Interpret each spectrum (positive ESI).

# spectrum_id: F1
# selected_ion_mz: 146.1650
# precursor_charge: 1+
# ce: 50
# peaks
50.9640 (rel. int. 4.0)
58.0652 (rel. int. 12.0) (C3H8N+ (loss of C4H12N2))
72.0807 (rel. int. 100.0) (C4H10N+ from *CCCCN)
75.0920 (rel. int. 5.2) (C3H11N2+ (loss of C4H9N))
84.0811 (rel. int. 6.4)
112.1121 (rel. int. 23.1)
129.1390 (rel. int. 9.1) (C7H17N2+ (loss of NH3))
146.1659 (rel. int. 15.0) (C7H20N3+ (precursor))
$$$$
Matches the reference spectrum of spermidine. Formula C7H19N3, ion [M+H]+, structure NCCCCNCCCN. Compound class: Organic nitrogen compounds > Organonitrogen compounds. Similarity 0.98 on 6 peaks. Elutes at 8.7 min.

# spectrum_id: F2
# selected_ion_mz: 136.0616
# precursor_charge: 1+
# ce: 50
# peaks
81.0317 (rel. int. 7.9) (C3H3N3+•)
107.9141 (rel. int. 7.4)
119.0351 (rel. int. 11.1) (C5H3N4+ (loss of NH3))
136.0618 (rel. int. 100.0) (C5H6N5+ (precursor))
$$$$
Ion formula C5H6N5+; adduct and structure open. (p = 1.00). Elutes at 8.7 min.

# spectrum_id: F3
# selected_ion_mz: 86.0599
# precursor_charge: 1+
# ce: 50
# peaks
44.0494 (rel. int. 29.3) (C2H6N+ (loss of C2H2O))
58.0653 (rel. int. 20.0) (C3H8N+ (loss of CO))
68.0495 (rel. int. 43.9) (C4H6N+ (loss of H2O))
73.9595 (rel. int. 16.1)
86.0597 (rel. int. 100.0) (C4H8NO+ (precursor))
$$$$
Ion formula C4H8NO+; adduct and structure open. Possibly formed in the source. (p = 0.99). Elutes at 8.9 min.

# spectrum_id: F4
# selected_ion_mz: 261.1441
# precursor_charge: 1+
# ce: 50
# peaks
84.0445 (rel. int. 75.9) (C4H6NO+ (loss of C7H15NO4))
86.0965 (rel. int. 100.0) (C5H12N+ (loss of C6H9NO5))
234.8176 (rel. int. 23.4)
$$$$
Ion formula C11H21N2O5+; adduct and structure open. Class: Carboxylic acids and derivatives. (p = 0.94). Elutes at 8.9 min.
Structure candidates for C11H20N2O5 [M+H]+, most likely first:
- 28% 2-[[(4S)-4-amino-4-carboxybutanoyl]amino]hexanoic acid, CCCCC(NC(=O)CCC(N)C(=O)O)C(=O)O
- 11% gamma-Glu-Ile, CCC(C)C(NC(=O)CCC(N)C(=O)O)C(=O)O
- 8% Glu-Leu, CC(C)CC(NC(=O)C(N)CCC(=O)O)C(=O)O
- 4% 2-[[(2S)-2-aminohexanoyl]amino]pentanedioic acid, CCCCC(N)C(=O)NC(CCC(=O)O)C(=O)O
- 49% other

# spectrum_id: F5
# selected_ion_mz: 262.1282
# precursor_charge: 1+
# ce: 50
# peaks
60.0810 (rel. int. 15.8) (C3H10N+)
85.0283 (rel. int. 100.0) (C4H5O2+ (loss of C7H15NO4))
101.0233 (rel. int. 5.2) (C4H5O3+ (loss of C7H15NO3))
103.0390 (rel. int. 8.3) (C4H7O3+ (loss of C7H13NO3))
138.0539 (rel. int. 4.1) (C7H8NO2+ (loss of C4H12O4))
262.1282 (rel. int. 31.2) (C11H20NO6+ (precursor))
$$$$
Level 3: CAR 4:1;O2 | C11H19NO6 | [M+H]+. Elutes at 8.9 min.

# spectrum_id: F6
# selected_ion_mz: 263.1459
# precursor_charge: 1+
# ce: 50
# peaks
90.0548 (rel. int. 37.5) (C3H8NO2+ (loss of C5H11N5O2))
132.0767 (rel. int. 100.0) (C4H10N3O2+ (loss of C4H9N3O2))
$$$$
Ion formula C8H19N6O4+; adduct and structure open. Class: Carboxylic acids and derivatives. (p = 1.00). Elutes at 9.0 min.

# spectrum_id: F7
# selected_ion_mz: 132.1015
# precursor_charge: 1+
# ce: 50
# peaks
43.0290 (rel. int. 11.5)
44.0494 (rel. int. 81.7) (C2H6N+ (loss of C4H8O2))
87.0552 (rel. int. 4.9)
90.0549 (rel. int. 100.0) (C3H8NO2+ (loss of C3H6))
$$$$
Likely formula C6H13NO2 ([M+H]+, ion C6H14NO2+). Class: Carboxylic acids and derivatives. (p = 0.97). Elutes at 9.0 min.
Structure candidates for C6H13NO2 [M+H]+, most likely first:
- 18% 2-(propan-2-ylamino)propanoic acid, CC(C)NC(C)C(=O)O
- 4% Leucine, CC(C)CC(N)C(=O)O
- 78% other

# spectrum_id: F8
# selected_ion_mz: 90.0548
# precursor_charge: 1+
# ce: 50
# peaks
44.0494 (rel. int. 100.0) (C2H6N+ (loss of CH2O2))
90.0549 (rel. int. 14.6) (C3H8NO2+ (precursor))
$$$$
Ion formula C3H8NO2+; adduct and structure open. Class: Carboxylic acids and derivatives. Possibly formed in the source. (p = 1.00). Elutes at 9.0 min.

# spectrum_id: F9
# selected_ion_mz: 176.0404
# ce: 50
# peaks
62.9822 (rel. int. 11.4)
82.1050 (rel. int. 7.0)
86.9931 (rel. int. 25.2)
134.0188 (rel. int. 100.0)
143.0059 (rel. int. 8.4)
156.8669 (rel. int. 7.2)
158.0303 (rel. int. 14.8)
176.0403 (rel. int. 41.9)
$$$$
Not annotated. Elutes at 9.0 min.

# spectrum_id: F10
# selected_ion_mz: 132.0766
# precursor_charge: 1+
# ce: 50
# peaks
43.0290 (rel. int. 10.5)
44.0494 (rel. int. 75.9) (C2H6N+ (loss of C2H4N2O2))
87.0552 (rel. int. 4.6) (C3H7N2O+ (loss of CH3NO))
90.0548 (rel. int. 100.0) (C3H8NO2+ (loss of CH2N2))
132.0767 (rel. int. 87.9) (C4H10N3O2+ (precursor))
$$$$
[M+H]+, C4H9N3O2, CN(CC(=O)O)C(=N)N, Creatine [level 2]. Class: Carboxylic acids and derivatives. Elutes at 9.1 min.

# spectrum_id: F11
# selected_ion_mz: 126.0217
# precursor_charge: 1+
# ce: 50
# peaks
44.0495 (rel. int. 63.6) (C2H6N+ (loss of H2O3S))
83.0370 (rel. int. 17.6)
108.0113 (rel. int. 37.7) (C2H6NO2S+ (loss of H2O))
108.0445 (rel. int. 34.5)
126.0215 (rel. int. 100.0) (C2H8NO3S+ (precursor))
$$$$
[M+H]+ of C2H7NO3S: Taurine, NCCS(=O)(=O)O. Class: Organic sulfonic acids and derivatives. (p = 0.96). Elutes at 9.2 min.
Structure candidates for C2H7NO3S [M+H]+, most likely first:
- 96% Taurine, NCCS(=O)(=O)O
- 4% other

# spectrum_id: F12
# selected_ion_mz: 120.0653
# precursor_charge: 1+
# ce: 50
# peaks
56.0494 (rel. int. 76.7) (C3H6N+ (loss of CH2O2 + H2O))
57.0335 (rel. int. 5.6) (C3H5O+ (loss of CH5NO2))
74.0600 (rel. int. 100.0) (C3H8NO+ (loss of CH2O2))
84.0444 (rel. int. 6.0) (C4H6NO+ (loss of 2 H2O))
102.0548 (rel. int. 25.1) (C4H8NO2+ (loss of H2O))
120.0654 (rel. int. 11.4) (C4H10NO3+ (precursor))
$$$$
Likely formula C4H9NO3 ([M+H]+, ion C4H10NO3+). Class: Carboxylic acids and derivatives. (p = 1.00). Elutes at 9.2 min.
Structure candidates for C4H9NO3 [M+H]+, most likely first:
- 16% threonine, CC(O)C(N)C(=O)O
- 84% other

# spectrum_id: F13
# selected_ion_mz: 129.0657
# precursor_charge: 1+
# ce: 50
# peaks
83.0603 (rel. int. 100.0) (C4H7N2+ (loss of CH2O2))
112.0997 (rel. int. 4.9)
129.0658 (rel. int. 29.5) (C5H9N2O2+ (precursor))
$$$$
Likely formula C5H8N2O2 ([M+H]+, ion C5H9N2O2+). Class: Carboxylic acids and derivatives. (p = 0.96). Elutes at 9.2 min.
Structure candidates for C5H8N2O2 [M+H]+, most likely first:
- 10% 3-methyl-4,5-dihydro-1H-pyrazole-5-carboxylic acid, CC1=NNC(C(=O)O)C1
- 6% 2-Amino-4-cyanobutanoic acid, N#CCCC(N)C(=O)O
- 5% 2-methyl-4,5-dihydro-1H-imidazole-5-carboxylic acid, CC1=NCC(C(=O)O)N1
- 4% 1,4,5,6-tetrahydropyridazine-6-carboxylic acid, O=C(O)C1CCC=NN1
- 75% other

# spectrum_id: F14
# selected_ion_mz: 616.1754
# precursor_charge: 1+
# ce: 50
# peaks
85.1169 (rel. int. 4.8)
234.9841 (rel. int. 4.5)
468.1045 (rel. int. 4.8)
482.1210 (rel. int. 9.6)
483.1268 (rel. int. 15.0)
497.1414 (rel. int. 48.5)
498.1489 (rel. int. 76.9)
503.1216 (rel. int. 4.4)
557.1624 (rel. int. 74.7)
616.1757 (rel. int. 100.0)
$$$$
No confident match or formula. Elutes at 9.2 min.

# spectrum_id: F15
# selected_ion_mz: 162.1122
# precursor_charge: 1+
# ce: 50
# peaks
45.0223 (rel. int. 27.5)
60.0807 (rel. int. 36.2) (C3H10N+ (loss of C4H6O3))
95.0120 (rel. int. 28.8)
103.0390 (rel. int. 67.0) (C4H7O3+ (loss of C3H9N))
128.0244 (rel. int. 27.9)
162.1126 (rel. int. 100.0) (C7H16NO3+ (precursor))
$$$$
Ion formula C7H16NO3+; adduct and structure open. (p = 1.00). Elutes at 9.3 min.

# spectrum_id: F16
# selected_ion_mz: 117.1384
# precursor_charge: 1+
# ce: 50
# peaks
55.0543 (rel. int. 29.9) (C4H7+ (loss of C2H10N2))
58.0652 (rel. int. 62.6) (C3H8N+ (loss of C3H9N))
72.0806 (rel. int. 50.3) (C4H10N+ (loss of C2H7N))
87.8767 (rel. int. 28.4)
99.9173 (rel. int. 26.8)
100.1124 (rel. int. 100.0) (C6H14N+ (loss of NH3))
$$$$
Likely formula C6H16N2 ([M+H]+, ion C6H17N2+). Class: Organonitrogen compounds. (p = 0.94). Elutes at 9.3 min.

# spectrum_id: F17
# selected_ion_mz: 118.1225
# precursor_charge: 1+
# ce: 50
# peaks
55.0541 (rel. int. 20.6) (C4H7+ (loss of C2H9NO))
58.0651 (rel. int. 27.8) (C3H8N+ (loss of C3H8O))
59.0728 (rel. int. 43.4)
72.0807 (rel. int. 100.0) (C4H10N+ (loss of C2H6O))
118.1223 (rel. int. 16.0) (C6H16NO+ (precursor))
$$$$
Ion formula C6H16NO+; adduct and structure open. Class: Organonitrogen compounds. (p = 1.00). Elutes at 9.5 min.
Structure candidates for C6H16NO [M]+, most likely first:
- 10% 2-methylcholine, CC(O)C[N+](C)(C)C
- 90% other

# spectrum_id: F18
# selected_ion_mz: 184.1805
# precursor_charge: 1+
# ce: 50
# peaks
56.0855 (rel. int. 36.0)
72.0808 (rel. int. 82.2) (C4H10N+ (loss of C6H12N2))
96.0808 (rel. int. 37.0) (C6H10N+ (loss of C4H12N2))
113.1075 (rel. int. 100.0) (C6H13N2+ (loss of C4H9N))
$$$$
Ion formula C10H22N3+; adduct and structure open. (p = 1.00). Elutes at 9.5 min.

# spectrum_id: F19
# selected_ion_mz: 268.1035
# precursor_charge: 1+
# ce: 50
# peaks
78.9023 (rel. int. 12.9)
136.0616 (rel. int. 100.0) (C5H6N5+ (loss of C5H8O4))
139.8888 (rel. int. 13.5)
252.2531 (rel. int. 14.6)
$$$$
Ion formula C10H14N5O4+; adduct and structure open. (p = 0.98). Elutes at 9.6 min.
Structure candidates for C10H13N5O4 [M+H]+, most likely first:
- 15% 2-(hydroxymethyl)-5-(2-imino-1H-purin-9-yl)oxolane-3,4-diol, N=c1nc2c(c[nH]1)ncn2C1OC(CO)C(O)C1O
- 6% Adenosine, Nc1ncnc2c1ncn2C1OC(CO)C(O)C1O
- 4% 2-(6-aminopurin-9-yl)oxane-3,4,5-triol, Nc1ncnc2c1ncn2C1OCC(O)C(O)C1O
- 75% other

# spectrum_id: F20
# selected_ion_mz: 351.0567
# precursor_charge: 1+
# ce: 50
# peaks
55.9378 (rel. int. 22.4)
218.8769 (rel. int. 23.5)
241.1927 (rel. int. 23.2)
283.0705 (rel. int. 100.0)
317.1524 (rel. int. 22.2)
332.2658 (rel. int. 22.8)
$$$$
Not annotated. Elutes at 9.6 min.

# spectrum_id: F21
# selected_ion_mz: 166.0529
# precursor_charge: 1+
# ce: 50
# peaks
56.0494 (rel. int. 58.5) (C3H6N+ (loss of C2H6O3S))
74.0236 (rel. int. 100.0) (C2H4NO2+ (loss of C3H8OS))
75.0264 (rel. int. 17.1)
102.0549 (rel. int. 14.7) (C4H8NO2+ from *CCC(N)C(=O)O)
120.0809 (rel. int. 12.7)
126.0060 (rel. int. 5.2)
149.0270 (rel. int. 12.4) (C5H9O3S+ (loss of NH3))
166.0537 (rel. int. 7.7) (C5H12NO3S+ (precursor))
$$$$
C5H11NO3S, seen as [M+H]+. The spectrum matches Methionine sulfoxide, CS(=O)CCC(N)C(=O)O (MSI level 2). Belongs to Organic acids and derivatives / Carboxylic acids and derivatives. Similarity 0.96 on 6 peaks. Elutes at 9.6 min.

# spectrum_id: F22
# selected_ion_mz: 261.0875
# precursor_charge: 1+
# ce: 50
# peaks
84.0806 (rel. int. 2.7) (C5H10N+ (loss of C3H8NNaO4S))
100.0756 (rel. int. 3.1) (C5H10NO+ (loss of C3H8NNaO3S))
112.0997 (rel. int. 1.1)
128.0944 (rel. int. 0.9)
131.1177 (rel. int. 1.1) (C6H15N2O+ from *N1CCN(CCO)CC1)
143.1181 (rel. int. 0.8) (C7H15N2O+ from *CN1CCN(CCO)CC1)
157.1335 (rel. int. 9.7) (C8H17N2O+ from *CCN1CCN(CCO)CC1)
174.0192 (rel. int. 1.8) (C4H9NNaO3S+ (loss of C4H9NO))
261.0878 (rel. int. 100.0) (C8H18N2NaO4S+ (precursor))
$$$$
[M+Na]+ of C8H18N2O4S: 4-(2-Hydroxyethyl)-1-piperazineethanesulfonic acid, O=S(=O)(O)CCN1CCN(CCO)CC1. Class: Diazinanes. (p = 0.98). Elutes at 9.6 min.
Structure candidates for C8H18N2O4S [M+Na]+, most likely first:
- 98% 4-(2-Hydroxyethyl)-1-piperazineethanesulfonic acid, O=S(=O)(O)CCN1CCN(CCO)CC1
- 2% other

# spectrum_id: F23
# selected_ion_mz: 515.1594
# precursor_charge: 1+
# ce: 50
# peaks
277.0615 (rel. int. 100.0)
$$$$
Ion formula C16H36KN4O8S2+; adduct and structure open. Another ion of the same compound would help confirm this. (p = 0.98). Elutes at 9.7 min.

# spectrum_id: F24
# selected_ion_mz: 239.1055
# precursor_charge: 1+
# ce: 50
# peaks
70.0650 (rel. int. 8.7) (C4H8N+ (loss of C4H11NO4S))
84.0806 (rel. int. 4.2) (C5H10N+ (loss of C3H9NO4S))
88.0755 (rel. int. 13.5) (C4H10NO+ (loss of C4H9NO3S))
99.0915 (rel. int. 3.3) (C5H11N2+ (loss of C3H8O4S))
112.0994 (rel. int. 4.8)
128.0942 (rel. int. 3.7)
131.1178 (rel. int. 23.9) (C6H15N2O+ (loss of C2H4O3S))
143.1177 (rel. int. 2.8) (C7H15N2O+ (loss of CH4O3S))
152.0375 (rel. int. 8.7) (C4H10NO3S+ (loss of C4H9NO))
239.1058 (rel. int. 100.0) (C8H19N2O4S+ (precursor))
$$$$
Neutral formula C8H18N2O4S ([M+H]+); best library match 4-(2-Hydroxyethyl)-1-piperazineethanesulfonic acid, SMILES C1C[NH+](CCO)CCN1CCS(=O)(=O)[O-]. Belongs to Diazinanes. Elutes at 9.7 min.

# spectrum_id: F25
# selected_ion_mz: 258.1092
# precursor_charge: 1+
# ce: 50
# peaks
60.0808 (rel. int. 19.4) (C3H10N+ (loss of C5H11O6P))
86.0965 (rel. int. 22.1) (C5H12N+ (loss of C3H9O6P))
104.1068 (rel. int. 100.0) (C5H14NO+ (loss of C3H7O5P))
125.0000 (rel. int. 27.5) (C2H6O4P+ (loss of C6H15NO2))
145.0129 (rel. int. 7.5)
184.0730 (rel. int. 19.5) (C5H15NO4P+ (loss of C3H6O2))
$$$$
Level 2: Glycero-3-phosphocholine | C8H21NO6P | [M]+ | C[N+](C)(C)CCOP(=O)(O)OCC(O)CO. Compound class: Lipids and lipid-like molecules / Glycerophospholipids. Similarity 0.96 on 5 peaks. Elutes at 9.7 min.

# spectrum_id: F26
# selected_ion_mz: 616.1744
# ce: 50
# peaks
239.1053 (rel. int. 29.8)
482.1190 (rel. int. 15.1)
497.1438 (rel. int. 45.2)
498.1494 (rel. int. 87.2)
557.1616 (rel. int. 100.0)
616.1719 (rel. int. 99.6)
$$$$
Unassigned. Elutes at 9.7 min.

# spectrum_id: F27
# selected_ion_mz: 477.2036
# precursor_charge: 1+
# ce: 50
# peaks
88.0756 (rel. int. 6.6) (C4H10NO+)
131.1178 (rel. int. 12.8) (C6H15N2O+)
152.0373 (rel. int. 4.5) (C4H10NO3S+)
239.1058 (rel. int. 100.0)
$$$$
Ion formula C16H37N4O8S2+; adduct and structure open. Class: Diazinanes. (p = 0.99). Elutes at 9.8 min.

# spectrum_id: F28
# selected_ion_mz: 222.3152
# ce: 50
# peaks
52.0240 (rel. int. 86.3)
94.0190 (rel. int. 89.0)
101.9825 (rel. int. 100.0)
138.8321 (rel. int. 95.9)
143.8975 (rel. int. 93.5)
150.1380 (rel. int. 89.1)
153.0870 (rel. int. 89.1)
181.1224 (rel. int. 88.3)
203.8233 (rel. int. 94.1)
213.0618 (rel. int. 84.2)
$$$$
No annotation. Elutes at 9.8 min.

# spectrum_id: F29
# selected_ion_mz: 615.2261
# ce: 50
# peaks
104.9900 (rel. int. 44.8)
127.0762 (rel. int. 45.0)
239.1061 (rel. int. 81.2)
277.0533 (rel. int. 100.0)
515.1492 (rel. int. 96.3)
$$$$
Not annotated. Elutes at 9.8 min.

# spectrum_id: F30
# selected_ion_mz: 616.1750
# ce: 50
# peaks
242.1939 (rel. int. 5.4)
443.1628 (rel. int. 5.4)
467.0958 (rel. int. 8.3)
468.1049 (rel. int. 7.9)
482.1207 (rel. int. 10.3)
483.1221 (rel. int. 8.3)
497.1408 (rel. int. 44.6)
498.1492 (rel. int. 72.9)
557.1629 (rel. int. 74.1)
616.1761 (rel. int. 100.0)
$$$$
Unassigned. Elutes at 9.8 min.

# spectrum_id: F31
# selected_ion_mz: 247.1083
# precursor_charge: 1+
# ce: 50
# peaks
95.0783 (rel. int. 26.4)
144.9933 (rel. int. 100.0) (C3H6NaO3S+ (loss of C5H14N2))
146.8956 (rel. int. 22.4)
247.1090 (rel. int. 62.9) (C8H20N2NaO3S+ (precursor))
$$$$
Ion formula C8H20N2NaO3S+; adduct and structure open. Class: Organic sulfonic acids and derivatives. Another ion of the same compound would help confirm this. (p = 0.98). Elutes at 10.0 min.

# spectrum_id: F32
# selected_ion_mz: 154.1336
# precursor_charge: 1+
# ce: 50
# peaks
60.0807 (rel. int. 24.1) (C3H10N+ (loss of C5H6N2))
68.0497 (rel. int. 5.6) (C4H6N+ (loss of C4H10N2))
95.0603 (rel. int. 100.0) (C5H7N2+ (loss of C3H9N))
154.1338 (rel. int. 60.4) (C8H16N3+ (precursor))
$$$$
Ion formula C8H16N3+; adduct and structure open. Possibly formed in the source. (p = 1.00). Elutes at 10.0 min.

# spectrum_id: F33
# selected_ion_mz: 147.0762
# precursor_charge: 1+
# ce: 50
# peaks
84.0443 (rel. int. 100.0) (C4H6NO+ (loss of CH5NO2))
130.0497 (rel. int. 53.6) (C5H8NO3+ (loss of NH3))
147.0763 (rel. int. 6.0) (C5H11N2O3+ (precursor))
$$$$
[M+H]+, C5H10N2O3, N=C(O)CCC(N)C(=O)O, Glutamine [level 2]. Compound class: Carboxylic acids and derivatives. Elutes at 10.0 min.

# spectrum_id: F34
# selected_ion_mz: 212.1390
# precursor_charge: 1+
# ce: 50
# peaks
60.0806 (rel. int. 32.3) (C3H10N+ (loss of C7H8N2O2))
72.9394 (rel. int. 5.4)
99.0553 (rel. int. 9.5) (C4H7N2O+ (loss of C6H11NO))
109.0762 (rel. int. 19.9) (C6H9N2+ (loss of C4H9NO2))
111.0552 (rel. int. 89.6) (C5H7N2O+ (loss of C5H11NO))
125.0711 (rel. int. 21.8) (C6H9N2O+ (loss of C4H9NO))
135.0559 (rel. int. 19.2) (C7H7N2O+ (loss of C3H11NO))
136.0660 (rel. int. 6.3)
153.0658 (rel. int. 100.0) (C7H9N2O2+ (loss of C3H9N))
212.1382 (rel. int. 6.4) (C10H18N3O2+ (precursor))
$$$$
Ion formula C10H18N3O2+; adduct and structure open. (p = 1.00). Elutes at 10.0 min.

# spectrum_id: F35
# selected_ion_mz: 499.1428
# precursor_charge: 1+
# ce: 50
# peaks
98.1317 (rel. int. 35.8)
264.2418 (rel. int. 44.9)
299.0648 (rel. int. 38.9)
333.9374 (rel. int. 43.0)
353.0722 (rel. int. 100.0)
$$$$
Not annotated. Elutes at 10.0 min.

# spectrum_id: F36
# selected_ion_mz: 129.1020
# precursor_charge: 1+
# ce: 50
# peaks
83.0605 (rel. int. 16.9) (C4H7N2+ (loss of C2H6O))
84.0441 (rel. int. 82.0) (C4H6NO+ (loss of C2H7N))
84.0808 (rel. int. 8.2) (C5H10N+ (loss of CH3NO))
101.1075 (rel. int. 7.9) (C5H13N2+ (loss of CO))
102.1182 (rel. int. 6.1)
112.0993 (rel. int. 50.8)
129.1019 (rel. int. 100.0) (C6H13N2O+ (precursor))
$$$$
Ion formula C6H13N2O+; adduct and structure open. (p = 0.99). Elutes at 10.0 min.

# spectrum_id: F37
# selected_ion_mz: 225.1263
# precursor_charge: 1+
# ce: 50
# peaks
56.9460 (rel. int. 7.8)
58.0651 (rel. int. 100.0) (C3H8N+ (loss of C5H13NO3S))
73.9133 (rel. int. 8.0)
159.9158 (rel. int. 8.4)
168.0685 (rel. int. 45.9) (C5H14NO3S+ (loss of C3H7N))
225.1267 (rel. int. 44.5) (C8H21N2O3S+ (precursor))
$$$$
Ion formula C8H21N2O3S+; adduct and structure open. (p = 0.98). Elutes at 10.0 min.

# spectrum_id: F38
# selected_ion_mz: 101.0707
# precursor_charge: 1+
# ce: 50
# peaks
48.0308 (rel. int. 14.6)
56.0493 (rel. int. 36.4) (C3H6N+ (loss of CH3NO))
84.0442 (rel. int. 100.0) (C4H6NO+ (loss of NH3))
$$$$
Ion formula C4H9N2O+; adduct and structure open. (p = 0.99). Elutes at 10.1 min.

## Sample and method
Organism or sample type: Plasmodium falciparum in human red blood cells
Mass spectrometer: Thermo Orbitrap Exploris 240
Treatment: vehicle (DMSO)
Health: infected
Time: 12 h
Material: red blood cells
Strain: PfD7-GFP
Sample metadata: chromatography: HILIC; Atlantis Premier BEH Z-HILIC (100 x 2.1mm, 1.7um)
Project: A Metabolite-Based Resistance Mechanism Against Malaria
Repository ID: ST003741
